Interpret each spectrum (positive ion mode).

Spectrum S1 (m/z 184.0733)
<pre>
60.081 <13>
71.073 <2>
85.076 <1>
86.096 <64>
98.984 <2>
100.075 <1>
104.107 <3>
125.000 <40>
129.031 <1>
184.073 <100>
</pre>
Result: Putatively Phosphocholine (C5H15NO4P, [M]+): C[N+](C)(C)CCOP(=O)(O)O. Class: Organic nitrogen compounds / Organonitrogen compounds. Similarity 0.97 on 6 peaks. RT 19 s.
Annotated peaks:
  184.073: precursor
  125.000: C2H6O4P+ (loss of C3H9N)
  104.107: C5H14NO+ choline
  98.984: H4O4P+ (loss of C5H11N)
  86.096: C5H12N+ (loss of H3PO4)
  60.081: C3H10N+ protonated trimethylamine

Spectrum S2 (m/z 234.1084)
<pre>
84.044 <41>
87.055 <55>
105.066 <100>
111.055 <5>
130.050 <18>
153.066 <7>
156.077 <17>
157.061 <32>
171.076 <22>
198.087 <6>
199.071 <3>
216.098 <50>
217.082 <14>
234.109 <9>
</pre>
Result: Ion C8H16N3O5+, likely [M+H]+ of C8H15N3O5; structure open. Likely class: Carboxylic acids and derivatives. RT 17 s.
Annotated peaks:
  234.109: precursor
  217.082: C8H13N2O5+ (loss of NH3)
  216.098: C8H14N3O4+ (loss of H2O)
  198.087: C8H12N3O3+ (loss of 2 H2O)
  171.076: C7H11N2O3+ (loss of CH5NO2)
  157.061: C6H9N2O3+ (loss of C2H7NO2)
  156.077: C6H10N3O2+ (loss of C2H6O3)
  153.066: C7H9N2O2+ (loss of CH7NO3)
  130.050: C5H8NO3+
  111.055: C5H7N2O+
  105.066: C3H9N2O2+
  87.055: C3H7N2O+
  84.044: C4H6NO+
Structure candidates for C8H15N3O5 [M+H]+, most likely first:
  0.09 NC(CCC(=O)NNCCC(=O)O)C(=O)O (in silico)
  0.08 Serinyl-Gamma-glutamate, NC(CCC(=O)NC(=O)C(N)CO)C(=O)O
  0.03 NCC(NC(=O)CCC(N)C(=O)O)C(=O)O
  0.80 not listed

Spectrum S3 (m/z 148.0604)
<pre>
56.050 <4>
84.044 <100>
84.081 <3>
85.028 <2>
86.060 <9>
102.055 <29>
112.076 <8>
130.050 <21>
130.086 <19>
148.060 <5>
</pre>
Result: [M+H]+, C5H9NO4, NC(CCC(=O)O)C(=O)O, glutamic acid [level 2]. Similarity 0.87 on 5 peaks. RT 21 s.
Annotated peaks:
  148.060: precursor
  130.050: C5H8NO3+ (loss of H2O)
  102.055: C4H8NO2+ (loss of CH2O2)
  85.028: C4H5O2+ (loss of CH5NO2)
  84.044: C4H6NO+ (loss of CH2O2 + H2O)
  56.050: C3H6N+ (loss of C2H4O4)

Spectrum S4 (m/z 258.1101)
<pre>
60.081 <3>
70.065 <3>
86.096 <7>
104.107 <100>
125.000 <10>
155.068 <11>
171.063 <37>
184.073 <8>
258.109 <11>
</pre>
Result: Composition C8H21NO6P+; not identified further. Likely class: Glycerophospholipids. RT 18 s.
Annotated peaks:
  258.109: precursor
  184.073: C5H15NO4P+ (loss of C3H6O2)
  125.000: C2H6O4P+
  104.107: C5H14NO+
  86.096: C5H12N+

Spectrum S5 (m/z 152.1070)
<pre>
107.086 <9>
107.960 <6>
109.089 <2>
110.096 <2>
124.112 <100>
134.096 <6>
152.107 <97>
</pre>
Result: Composition C9H14NO+; not identified further. RT 25 s.
Annotated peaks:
  152.107: precursor
  134.096: C9H12N+ (loss of H2O)
  124.112: C8H14N+ (loss of CO)
  107.086: C8H11+ (loss of CH3NO)

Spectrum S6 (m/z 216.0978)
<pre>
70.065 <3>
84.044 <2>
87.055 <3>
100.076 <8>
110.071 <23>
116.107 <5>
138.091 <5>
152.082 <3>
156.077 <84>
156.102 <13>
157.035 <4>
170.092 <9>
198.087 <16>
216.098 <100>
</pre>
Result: Composition C8H14N3O4+; not identified further. May be an in-source fragment of S2. RT 19 s.
Annotated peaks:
  216.098: precursor
  198.087: C8H12N3O3+ (loss of H2O)
  170.092: C7H12N3O2+ (loss of CH2O2)
  156.077: C6H10N3O2+ (loss of C2H4O2)
  116.107: C6H14NO+ (loss of C2N2O3)
  110.071: C5H8N3+
  100.076: C5H10NO+

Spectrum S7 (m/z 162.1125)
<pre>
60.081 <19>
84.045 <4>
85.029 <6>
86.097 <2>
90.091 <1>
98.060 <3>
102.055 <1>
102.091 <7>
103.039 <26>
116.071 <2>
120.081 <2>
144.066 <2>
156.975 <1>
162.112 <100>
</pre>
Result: Composition C7H16NO3+; not identified further. RT 22 s.
Annotated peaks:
  162.112: precursor
  116.071: C5H10NO2+ (loss of C2H6O)
  103.039: C4H7O3+ (loss of C3H9N)
  102.091: C5H12NO+ (loss of C2H4O2)
  98.060: C5H8NO+ (loss of C2H8O2)
  90.091: C4H12NO+ (loss of C3H4O2)
  86.097: C5H12N+ (loss of C2H4O3)
  85.029: C4H5O2+ (loss of C3H11NO)
  84.045: C4H6NO+ (loss of C3H10O2)
  60.081: C3H10N+

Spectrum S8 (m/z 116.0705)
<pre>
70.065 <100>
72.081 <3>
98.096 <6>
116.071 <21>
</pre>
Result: [M+H]+ of C5H9NO2: Proline, O=C(O)C1CCCN1. Likely class: Carboxylic acids and derivatives. RT 17 s.
Annotated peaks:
  116.071: precursor
  70.065: C4H8N+ pyrrolinium (proline/pyrrolidine immonium)
Structure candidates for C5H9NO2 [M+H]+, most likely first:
  0.91 Proline, O=C(O)C1CCCN1
  0.09 not listed

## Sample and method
Source given for the study: environmental samples
Acquired on: Q Exactive
Sample: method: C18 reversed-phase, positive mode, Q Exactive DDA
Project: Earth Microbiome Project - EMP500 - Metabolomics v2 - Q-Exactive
